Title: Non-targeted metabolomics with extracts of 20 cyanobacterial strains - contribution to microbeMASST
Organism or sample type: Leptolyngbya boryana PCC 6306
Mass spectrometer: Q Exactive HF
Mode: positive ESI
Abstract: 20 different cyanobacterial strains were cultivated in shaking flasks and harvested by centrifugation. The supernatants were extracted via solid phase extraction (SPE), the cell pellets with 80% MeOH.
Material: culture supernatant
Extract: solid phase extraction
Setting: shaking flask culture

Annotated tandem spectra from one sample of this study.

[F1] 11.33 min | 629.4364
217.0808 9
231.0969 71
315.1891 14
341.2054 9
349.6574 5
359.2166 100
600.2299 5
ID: No annotation.

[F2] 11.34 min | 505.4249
55.0549 20 <C4H7+>
57.0706 17 <C4H9+>
67.0549 73 <C5H7+>
69.0705 39 <C5H9+>
71.0861 10 <C5H11+>
79.0547 13 <C6H7+>
81.0704 100 <C6H9+>
83.0861 35 <C6H11+>
93.0703 25 <C7H9+>
95.0860 96 <C7H11+>
97.1016 23 <C7H13+>
105.0703 10 <C8H9+>
107.0858 24 <C8H11+>
109.1015 50 <C8H13+>
119.0858 12 <C9H11+>
121.1014 27 <C9H13+>
123.1170 31 <C9H15+>
131.0857 13 <C10H11+>
133.1013 14 <C10H13+>
135.1170 22 <C10H15+>
137.1326 20 <C10H17+>
145.1012 11 <C11H13+>
147.1167 11 <C11H15+>
149.1326 15 <C11H17+>
151.1480 12 <C11H19+>
159.1167 13 <C12H15+>
161.1326 10 <C12H17+>
173.1326 12 <C13H17+>
265.2162 14 <C17H29O2+>
279.2317 17 <C18H31O2+>
293.2477 13 <C19H33O2+>
363.3264 14 <C24H43O2+>
377.3419 9 <C25H45O2+>
469.4035 10
487.4140 20
505.4250 76 <C32H57O4+ precursor>
ID: Composition C32H57O4+; not identified further.

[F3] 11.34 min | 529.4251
55.0549 24 <C4H7+>
57.0706 8 <C4H9+>
67.0549 56 <C5H7+>
69.0705 37 <C5H9+>
79.0548 18 <C6H7+>
81.0704 72 <C6H9+>
83.0861 30 <C6H11+>
91.0547 15 <C7H7+>
93.0704 30 <C7H9+>
95.0860 78 <C7H11+>
97.1015 17 <C7H13+>
105.0703 32 <C8H9+>
107.0859 25 <C8H11+>
109.1015 43 <C8H13+>
117.0701 10 <C9H9+>
119.0858 45 <C9H11+>
121.1014 24 <C9H13+>
123.1170 14 <C9H15+>
131.0857 21 <C10H11+>
133.1013 43 <C10H13+>
135.1169 18 <C10H15+>
145.1012 25 <C11H13+>
147.1168 33 <C11H15+>
149.1327 9 <C11H17+>
157.1013 9 <C12H13+>
159.1170 21 <C12H15+>
161.1326 21 <C12H17+>
171.1169 10 <C13H15+>
173.1327 19 <C13H17+>
175.1482 12 <C13H19+>
187.1482 10 <C14H19+>
189.1638 11 <C14H21+>
275.2005 9 <C18H27O2+>
289.2172 8 <C19H29O2+>
511.4147 9 <C34H55O3+ (loss of H2O)>
529.4254 100 <C34H57O4+ precursor>
ID: Composition C34H57O4+; not identified further.

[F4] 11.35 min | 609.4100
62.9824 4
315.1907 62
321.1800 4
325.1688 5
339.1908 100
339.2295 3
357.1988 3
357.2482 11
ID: Unknown.

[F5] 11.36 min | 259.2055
55.0549 6 <C4H7+>
67.0547 4
69.0705 7 <C5H9+>
79.0548 3
81.0703 6 <C6H9+>
83.0860 6 <C6H11+>
91.0546 6 <C7H7+>
93.0704 4 <C7H9+>
95.0860 7 <C7H11+>
105.0703 23 <C8H9+>
117.0702 39 <C9H9+>
119.0858 12 <C9H11+>
121.1014 3
129.0701 17 <C10H9+>
131.0857 39 <C10H11+>
133.1013 42 <C10H13+>
143.0858 18 <C11H11+>
145.1012 19 <C11H13+>
147.1169 12 <C11H15+>
157.1014 14 <C12H13+>
159.1169 100 <C12H15+>
161.1328 6 <C12H17+ (loss of C6H10O)>
171.1169 28 <C13H15+ (loss of C5H12O)>
173.1326 70 <C13H17+ (loss of C5H10O)>
175.1485 3
185.1324 38 <C14H17+ (loss of C4H10O)>
187.1478 4
199.1481 22 <C15H19+ (loss of C3H8O)>
217.2670 3
241.1950 16 <C18H25+ (loss of H2O)>
259.2054 24 <C18H27O+ precursor>
ID: Composition C18H27O+; not identified further.

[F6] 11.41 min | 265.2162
55.0550 7 <C4H7+>
57.0706 3
67.0549 90 <C5H7+>
69.0705 12 <C5H9+>
71.0861 4
79.0549 7 <C6H7+>
81.0704 100 <C6H9+>
83.0861 6 <C6H11+>
93.0705 12 <C7H9+>
95.0860 76 <C7H11+>
97.1016 5 <C7H13+>
105.0700 3
107.0861 10 <C8H11+>
109.1015 41 <C8H13+>
119.0858 4
121.1014 11 <C9H13+>
123.1170 26 <C9H15+>
131.0855 5 <C10H11+>
133.1013 4 <C10H13+>
135.1170 9 <C10H15+>
137.1327 8 <C10H17+>
145.1013 3
147.1167 3
149.0962 3
149.1327 6 <C11H17+>
159.1172 5
163.1123 4
173.1327 5
177.1272 4
195.1375 3
265.2162 12 <C17H29O2+ precursor>
ID: Composition C17H29O2+; not identified further.

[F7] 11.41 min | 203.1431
55.0548 2 <C4H7+>
67.0548 4 <C5H7+>
69.0705 16 <C5H9+>
79.0549 3 <C6H7+>
81.0704 7 <C6H9+>
91.0546 7 <C7H7+>
93.0701 5 <C7H9+>
95.0497 12 <C6H7O+>
95.0859 8 <C7H11+>
97.0653 5 <C6H9O+>
105.0704 12 <C8H9+ (loss of C6H10O)>
107.0858 8 <C8H11+ (loss of C6H8O)>
109.1017 3 <C8H13+ (loss of C6H6O)>
117.0705 5 <C9H9+ (loss of C5H10O)>
119.0858 21 <C9H11+ (loss of C5H8O)>
121.0647 3 <C8H9O+ (loss of C6H10)>
121.1014 7 <C9H13+ (loss of C5H6O)>
129.0699 4 <C10H9+ (loss of C4H10O)>
131.0857 5 <C10H11+ (loss of C4H8O)>
133.0649 44 <C9H9O+ (loss of C5H10)>
133.1013 11 <C10H13+ (loss of C4H6O)>
142.0779 4
143.0858 10 <C11H11+ (loss of C3H8O)>
145.1013 7 <C11H13+ (loss of C3H6O)>
147.0798 4
147.1169 6 <C11H15+ (loss of C3H4O)>
156.0941 2
157.1013 15 <C12H13+ (loss of C2H6O)>
159.1171 12 <C12H15+ (loss of C2H4O)>
161.0961 4 <C11H13O+ (loss of C3H6)>
161.1328 2 <C12H17+ (loss of C2H2O)>
170.1089 9 <C13H14+•>
173.1332 3 <C13H17+ (loss of CH2O)>
175.1478 4 <C13H19+ (loss of CO)>
185.1326 18 <C14H17+ (loss of H2O)>
203.1431 100 <C14H19O+ precursor>
ID: Composition C14H19O+; not identified further.

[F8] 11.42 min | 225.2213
55.0550 23 <C4H7+>
57.0706 20 <C4H9+>
67.0548 30 <C5H7+>
69.0705 69 <C5H9+>
71.0499 18 <C4H7O+>
71.0861 12 <C5H11+>
81.0704 70 <C6H9+>
83.0861 56 <C6H11+>
85.0656 6 <C5H9O+>
95.0860 100 <C7H11+>
97.1016 23 <C7H13+>
109.1015 67 <C8H13+>
111.1171 11 <C8H15+>
113.0963 4 <C7H13O+>
123.1172 20 <C9H15+>
137.1327 9 <C10H17+ (loss of C5H12O)>
151.1482 6 <C11H19+ (loss of C4H10O)>
207.2102 7
221.0902 5
225.2218 5 <C15H29O+ precursor>
ID: Composition C15H29O+; not identified further.

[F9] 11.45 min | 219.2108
51.0398 4
55.0550 16 <C4H7+>
57.0706 12 <C4H9+>
67.0549 31 <C5H7+>
69.0705 35 <C5H9+>
79.0548 30 <C6H7+>
81.0704 62 <C6H9+>
83.0861 17 <C6H11+>
91.0548 5 <C7H7+>
93.0703 68 <C7H9+>
95.0861 55 <C7H11+>
97.1016 9 <C7H13+>
105.0699 5 <C8H9+>
107.0858 63 <C8H11+>
109.1017 26 <C8H13+>
119.0858 9 <C9H11+>
121.1014 78 <C9H13+ (loss of C7H14)>
123.0236 5
123.1172 17 <C9H15+ (loss of C7H12)>
133.1019 5 <C10H13+ (loss of C6H14)>
135.1170 86 <C10H15+ (loss of C6H12)>
137.1325 10 <C10H17+ (loss of C6H10)>
149.0968 4
149.1329 49 <C11H17+ (loss of C5H10)>
159.1173 5
161.1337 6 <C12H17+ (loss of C4H10)>
163.1481 35 <C12H19+ (loss of C4H8)>
177.1640 13 <C13H21+ (loss of C3H6)>
201.1637 5
203.1426 24
219.2110 100 <C16H27+ precursor>
ID: Composition C16H27+; not identified further.

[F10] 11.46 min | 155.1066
55.0549 8 <C4H7+>
57.0342 5 <C3H5O+ (loss of C6H10O)>
57.0706 10 <C4H9+ (loss of C5H6O2)>
67.0549 22 <C5H7+ (loss of C4H8O2)>
68.9977 26 <C3HO2+ (loss of C6H14)>
69.0341 2
69.0705 11 <C5H9+ (loss of C4H6O2)>
71.0134 71 <C3H3O2+ (loss of C6H12)>
71.0497 6 <C4H7O+ (loss of C5H8O)>
71.0861 3 <C5H11+ (loss of C4H4O2)>
81.0340 7 <C5H5O+ (loss of C4H10O)>
81.0704 5 <C6H9+ (loss of C3H6O2)>
83.0860 4 <C6H11+ (loss of C3H4O2)>
85.0289 3 <C4H5O2+ (loss of C5H10)>
85.1018 3
93.0703 3
95.0496 4 <C6H7O+ (loss of C3H8O)>
95.0859 6 <C7H11+ (loss of C2H4O2)>
99.0445 26 <C5H7O2+ (loss of C4H8)>
109.1015 5 <C8H13+ (loss of CH2O2)>
113.0600 37 <C6H9O2+ (loss of C3H6)>
127.0755 3 <C7H11O2+ (loss of C2H4)>
155.1066 100 <C9H15O2+ precursor>
ID: Composition C9H15O2+; not identified further.

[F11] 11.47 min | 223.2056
55.0549 9 <C4H7+>
57.0342 32 <C3H5O+>
57.0706 10 <C4H9+>
67.0549 31 <C5H7+>
69.0705 12 <C5H9+>
71.0498 4 <C4H7O+>
71.0862 5 <C5H11+>
79.0548 6 <C6H7+>
81.0704 65 <C6H9+>
83.0861 10 <C6H11+>
85.0653 4
85.1017 22 <C6H13+>
93.0703 8 <C7H9+>
95.0860 28 <C7H11+>
97.1016 7 <C7H13+>
107.0859 5 <C8H11+>
109.1016 5 <C8H13+>
113.0964 17 <C7H13O+>
121.1014 12 <C9H13+>
123.1170 19 <C9H15+>
125.0962 3
135.1170 6 <C10H15+ (loss of C5H12O)>
141.1274 100 <C9H17O+ (loss of C6H10)>
205.1953 3
223.2056 30 <C15H27O+ precursor>
ID: Ion C15H27O+, likely [M+H]+ of C15H26O; structure open.

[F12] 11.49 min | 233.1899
55.0549 10 <C4H7+>
57.0706 7 <C4H9+>
67.0549 23 <C5H7+>
69.0705 10 <C5H9+>
79.0548 24 <C6H7+>
81.0705 27 <C6H9+>
83.0861 8 <C6H11+>
91.0548 11 <C7H7+>
93.0704 32 <C7H9+>
95.0860 28 <C7H11+>
105.0703 10 <C8H9+>
107.0859 27 <C8H11+>
109.0651 5 <C7H9O+>
109.1015 14 <C8H13+>
117.0702 7 <C9H9+>
119.0858 12 <C9H11+>
121.1014 35 <C9H13+>
123.1171 9 <C9H15+>
131.0857 18 <C10H11+>
133.1014 16 <C10H13+>
135.0806 9 <C9H11O+ (loss of C7H14)>
135.1170 23 <C10H15+ (loss of C6H10O)>
137.0962 5 <C9H13O+ (loss of C7H12)>
145.1013 15 <C11H13+ (loss of C5H12O)>
147.1168 10 <C11H15+ (loss of C5H10O)>
149.0962 22 <C10H13O+ (loss of C6H12)>
149.1326 15 <C11H17+ (loss of C5H8O)>
151.1117 7 <C10H15O+ (loss of C6H10)>
159.1169 14 <C12H15+ (loss of C4H10O)>
163.1118 8 <C11H15O+ (loss of C5H10)>
173.1327 9 <C13H17+ (loss of C3H8O)>
177.1276 8 <C12H17O+ (loss of C4H8)>
189.1640 6 <C14H21+ (loss of C2H4O)>
205.1952 9 <C15H25+ (loss of CO)>
215.1796 36 <C16H23+ (loss of H2O)>
233.1900 100 <C16H25O+ precursor>
ID: Composition C16H25O+; not identified further.
